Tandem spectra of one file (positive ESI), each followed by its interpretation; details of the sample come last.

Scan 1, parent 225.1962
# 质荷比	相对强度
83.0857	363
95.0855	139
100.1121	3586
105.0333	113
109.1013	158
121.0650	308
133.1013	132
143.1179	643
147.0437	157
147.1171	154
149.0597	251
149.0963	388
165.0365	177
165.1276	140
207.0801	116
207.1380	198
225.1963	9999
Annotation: Dicyclohexylurea, O=C(NC1CCCCC1)NC1CCCCC1; C13H24N2O, [M+H]+. No standard was run. Estimated probability 0.91. Retention time: 517 s.
Structure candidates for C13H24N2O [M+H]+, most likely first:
Dicyclohexylurea, O=C(NC1CCCCC1)NC1CCCCC1, p=91%
something else, p=9%

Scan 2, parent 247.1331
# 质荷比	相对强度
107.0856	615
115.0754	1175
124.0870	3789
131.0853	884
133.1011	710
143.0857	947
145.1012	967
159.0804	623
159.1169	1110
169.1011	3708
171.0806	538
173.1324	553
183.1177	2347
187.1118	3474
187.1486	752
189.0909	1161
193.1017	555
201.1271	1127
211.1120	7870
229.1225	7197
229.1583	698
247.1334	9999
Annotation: Ion formula C15H19O3+; adduct and structure open. Estimated probability 1.00. Retention time: 524 s.

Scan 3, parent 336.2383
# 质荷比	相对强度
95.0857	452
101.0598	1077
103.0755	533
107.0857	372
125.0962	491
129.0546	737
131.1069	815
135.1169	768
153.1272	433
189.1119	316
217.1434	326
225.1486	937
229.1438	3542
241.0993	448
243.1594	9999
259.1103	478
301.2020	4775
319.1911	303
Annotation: Likely formula C16H30O6 ([M+NH4]+, ion C16H34NO6+). Estimated probability 0.90. Retention time: 525 s.

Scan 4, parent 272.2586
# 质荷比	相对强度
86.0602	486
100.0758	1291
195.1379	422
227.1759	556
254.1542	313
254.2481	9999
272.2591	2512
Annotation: Likely formula C16H33NO2 ([M+H]+, ion C16H34NO2+). Estimated probability 0.91. Retention time: 526 s.

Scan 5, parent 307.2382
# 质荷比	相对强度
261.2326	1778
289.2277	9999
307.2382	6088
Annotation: Ion formula C18H31N2O2+; adduct and structure open. Estimated probability 0.99. Retention time: 529 s.

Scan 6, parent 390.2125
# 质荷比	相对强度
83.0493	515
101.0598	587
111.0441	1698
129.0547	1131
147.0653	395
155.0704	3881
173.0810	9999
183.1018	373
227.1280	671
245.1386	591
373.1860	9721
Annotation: Likely formula C18H28O8 ([M+NH4]+, ion C18H32NO8+). Estimated probability 1.00. Retention time: 531 s.
Structure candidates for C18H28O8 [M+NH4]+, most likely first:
O=C1CCCCC(=O)OCCOC(=O)CCCCC(=O)OCCCCO1 (in silico), p=11%
something else, p=89%

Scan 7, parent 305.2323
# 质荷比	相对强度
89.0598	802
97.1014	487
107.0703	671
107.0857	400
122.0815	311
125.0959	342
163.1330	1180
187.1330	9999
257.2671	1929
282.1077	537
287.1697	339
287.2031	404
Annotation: Likely formula C16H32O5 ([M+H]+, ion C16H33O5+). Estimated probability 0.98. Retention time: 553 s.
Structure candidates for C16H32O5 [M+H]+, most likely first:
CCCCOCCOCCOC(=O)CCCCCCCO (in silico), p=13%
something else, p=87%

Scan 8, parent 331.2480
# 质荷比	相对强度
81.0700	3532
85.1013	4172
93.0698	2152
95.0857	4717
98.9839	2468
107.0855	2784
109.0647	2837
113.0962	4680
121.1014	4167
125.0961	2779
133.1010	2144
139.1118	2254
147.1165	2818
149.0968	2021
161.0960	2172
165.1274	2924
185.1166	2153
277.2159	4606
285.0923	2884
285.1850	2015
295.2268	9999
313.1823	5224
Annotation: Likely formula C18H34O5 ([M+H]+, ion C18H35O5+). Estimated probability 0.92. Retention time: 553 s.

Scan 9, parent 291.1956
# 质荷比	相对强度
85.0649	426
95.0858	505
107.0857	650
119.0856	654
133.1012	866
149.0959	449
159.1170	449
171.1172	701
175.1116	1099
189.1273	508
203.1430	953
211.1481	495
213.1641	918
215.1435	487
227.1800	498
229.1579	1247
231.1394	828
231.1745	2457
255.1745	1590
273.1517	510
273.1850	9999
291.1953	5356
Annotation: Likely formula C18H26O3 ([M+H]+, ion C18H27O3+). Estimated probability 0.96. Retention time: 555 s.

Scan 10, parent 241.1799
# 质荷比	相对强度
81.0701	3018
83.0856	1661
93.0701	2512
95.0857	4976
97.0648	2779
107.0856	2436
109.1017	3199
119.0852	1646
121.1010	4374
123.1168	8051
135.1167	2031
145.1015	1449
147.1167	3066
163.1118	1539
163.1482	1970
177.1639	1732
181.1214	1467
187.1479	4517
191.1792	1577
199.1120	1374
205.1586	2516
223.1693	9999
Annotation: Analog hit: FA 18:2;O | [M+H]+ | delta -56.0626 | -C4H8. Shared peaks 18, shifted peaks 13. That gives C14H24O3 ([M+H]+). The formula is firmer than the structure. Retention time: 555 s.

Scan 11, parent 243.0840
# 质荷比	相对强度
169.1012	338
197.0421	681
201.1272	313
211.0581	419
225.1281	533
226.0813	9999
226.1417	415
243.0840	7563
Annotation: Ion formula probably C15H15OS+. Estimated probability 0.60. Retention time: 557 s.

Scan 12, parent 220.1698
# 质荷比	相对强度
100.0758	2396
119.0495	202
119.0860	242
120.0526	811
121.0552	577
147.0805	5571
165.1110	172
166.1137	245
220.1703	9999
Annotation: Likely formula C14H21NO ([M+H]+, ion C14H22NO+). Estimated probability 0.99. Retention time: 568 s.

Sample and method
Source given for the study: environmental samples
Mass spectrometer: Q Exactive
Study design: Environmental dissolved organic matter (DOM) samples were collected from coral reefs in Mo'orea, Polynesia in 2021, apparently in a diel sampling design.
Setting: coral reef
Material: reef water dissolved organic matter
Data set: Moorea2021 Diel PearlJam Recharge
Tags: Coral reefs, DOM
MassIVE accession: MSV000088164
